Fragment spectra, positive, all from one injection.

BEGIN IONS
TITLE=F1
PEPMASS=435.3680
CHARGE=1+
85.1008 12 C6H13+
89.0590 91
98.9822 32
117.0905 13 C6H13O2+
133.0858 83
177.1118 24
239.1476 78 C10H23O6+
285.2747 17
377.2661 19
435.3666 100 precursor
END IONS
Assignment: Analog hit: Laureth-5 | CCCCCCCCCCCCOCCOCCOCCOCCOCCO | [M+H]+ | delta +28.0313 | +C2H4. So [M+H]+ of C24H50O6. The link is tentative. RT = 7.4 min

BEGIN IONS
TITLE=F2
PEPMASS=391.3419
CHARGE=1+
85.1006 18 C6H13+
89.0583 100
99.1153 9
127.1461 8
133.0855 68
177.1102 23
195.1228 100 C8H19O5+
196.1305 8
285.2808 7
391.3404 97 precursor
END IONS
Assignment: Level 3: related to the [M+H]+ ion of 3,6,9,12-Tetraoxatetracosan-1-ol, CCCCCCCCCCCCOCCOCCOCCOCCO, with +C2H4 (+28.0313 Da). That gives C22H46O5 ([M+H]+). The link is tentative. RT = 7.4 min

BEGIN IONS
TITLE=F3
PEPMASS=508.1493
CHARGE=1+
115.0495 25 C4H7N2O2+
128.0529 14 C6H10NS+
160.0425 65 C6H10NO2S+
174.0581 30 C7H12NO2S+
333.0903 18
350.1163 100
351.1176 17
394.1073 44
464.1624 16
508.1494 22 precursor
END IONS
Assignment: Likely formula C21H25N5O8S ([M+H]+, ion C21H26N5O8S+). RT = 3.1 min.
Structure candidates for C21H25N5O8S [M+H]+, most likely first: CC1(C)SC(C(NC(=O)C(NC(=O)N2CCNC(=O)C2=O)c2ccccc2)C(=O)O)NC1C(=O)O (in silico), p=13%; something else, p=87%

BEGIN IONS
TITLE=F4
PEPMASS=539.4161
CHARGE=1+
89.0584 87 C4H9O2+
133.0848 100 C6H13O3+
169.1918 15
175.0963 14 C8H15O4+
177.1105 41
257.2485 29
301.2724 26 C18H37O3+
371.2277 28 C16H35O9+
536.3262 14
539.4127 81 precursor
END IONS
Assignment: Likely formula C28H58O9 ([M+H]+, ion C28H59O9+). Class: Organooxygen compounds. RT = 6.7 min.
Structure candidates for C28H58O9 [M+H]+, most likely first: Octaethylene glycol monododecyl ether, CCCCCCCCCCCCOCCOCCOCCOCCOCCOCCOCCOCCO, p=50%; something else, p=50%

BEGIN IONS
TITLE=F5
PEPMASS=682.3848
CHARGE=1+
89.0591 21 C4H9O2+
131.0727 3
133.0855 38 C6H13O3+
177.1109 17
221.1402 4
503.3089 53 C25H45NO9+•
504.3095 12
525.2891 25
526.2921 3
682.3849 100 precursor
END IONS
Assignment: Composition C28H60NO17+; not identified further. Class: Organooxygen compounds. RT = 2.9 min

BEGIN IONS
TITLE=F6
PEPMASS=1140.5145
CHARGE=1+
305.1145 15
343.1687 100
344.1768 14 C10H26N5O8+
406.1576 25
616.1808 19
1104.5028 22
1105.4872 17
1122.4966 60 C58H72N7O16+ loss of H2O
1123.5173 35
1124.5029 21
END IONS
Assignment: Anidulafungin, CCCCCOc1ccc(-c2ccc(-c3ccc(C(=O)NC4CC(O)C(O)NC(=O)C5C(O)C(C)CN5C(=O)C(C(C)O)NC(=O)C(C(O)C(O)c5ccc(O)cc5)NC(=O)C5CC(O)CN5C(=O)C(C(C)O)NC4=O)cc3)cc2)cc1 or a close isomer (C58H73N7O17, [M+H]+). Class: Carboxylic acids and derivatives. RT = 5.5 min.
Structure candidates for C58H73N7O17 [M+H]+, most likely first: Anidulafungin, CCCCCOc1ccc(-c2ccc(-c3ccc(C(=O)NC4CC(O)C(O)NC(=O)C5C(O)C(C)CN5C(=O)C(C(C)O)NC(=O)C(C(O)C(O)c5ccc(O)cc5)NC(=O)C5CC(O)CN5C(=O)C(C(C)O)NC4=O)cc3)cc2)cc1, p=100%; something else, p=0%

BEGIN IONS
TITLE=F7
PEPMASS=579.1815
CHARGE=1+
271.0836 12 C18H11N2O+
299.0652 24 C15H11N2O5+
301.0802 29 C15H13N2O5+
317.0769 42 C15H13N2O6+
341.1138 12 C23H17O3+
343.1282 58 C18H19N2O5+
345.1090 14
361.1034 55 C17H17N2O7+
403.1511 18 C25H23O5+
579.1830 100 precursor
END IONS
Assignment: Likely formula C26H30N2O13 ([M+H]+, ion C26H31N2O13+). Class: Organooxygen compounds. RT = 4.2 min.
Structure candidates for C26H30N2O13 [M+H]+, most likely first: Cc1nc(C)c(C(=O)OC(C)C)c(-c2cccc([N+](=O)[O-])c2)c1C(=O)OCCOC1OC(C(=O)O)C(O)C(O)C1O (in silico), p=19%; something else, p=81%

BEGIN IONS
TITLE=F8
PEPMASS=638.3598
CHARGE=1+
89.0587 38 C4H9O2+
133.0852 42 C6H13O3+
134.0885 4
177.1107 17
221.1382 4 C10H21O5+
371.2239 5 C16H35O9+
459.2791 73 C20H43O11+
460.2829 18
481.2621 27
638.3596 100 precursor
END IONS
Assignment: Likely formula C26H52O16 ([M+NH4]+, ion C26H56NO16+). Class: Organooxygen compounds. RT = 2.8 min.
Structure candidates for C26H52O16 [M+NH4]+, most likely first: OCCOCCOCCOCCOCCOCCOCCOCCOCCOCCOC1OC(CO)C(O)C(O)C1O (in silico), p=21%; something else, p=79%

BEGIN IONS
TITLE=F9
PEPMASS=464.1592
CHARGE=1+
115.0495 12 C4H7N2O2+
128.0519 15 C6H10NS+
132.0797 9 C9H10N+
147.0904 8 C9H11N2+
174.0574 21 C7H12NO2S+
218.0937 5 C8H16N3O2S+
304.1103 7 C15H18N3O2S+
350.1157 100 C16H20N3O4S+
351.1195 17
464.1600 30 precursor
END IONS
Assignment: Likely formula C20H25N5O6S ([M+H]+, ion C20H26N5O6S+). Class: Carboxylic acids and derivatives. RT = 3.1 min.
Structure candidates for C20H25N5O6S [M+H]+, most likely first: CC1(C)SC(CNC(=O)C(NC(=O)N2CCNC(=O)C2=O)c2ccccc2)NC1C(=O)O (in silico), p=19%; something else, p=81%

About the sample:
Organism or sample type: Homo sapiens
MS platform: maXis impact HD
Run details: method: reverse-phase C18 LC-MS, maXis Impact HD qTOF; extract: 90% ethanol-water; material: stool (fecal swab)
Data set: American Gut Phase 1 - Metabolomics
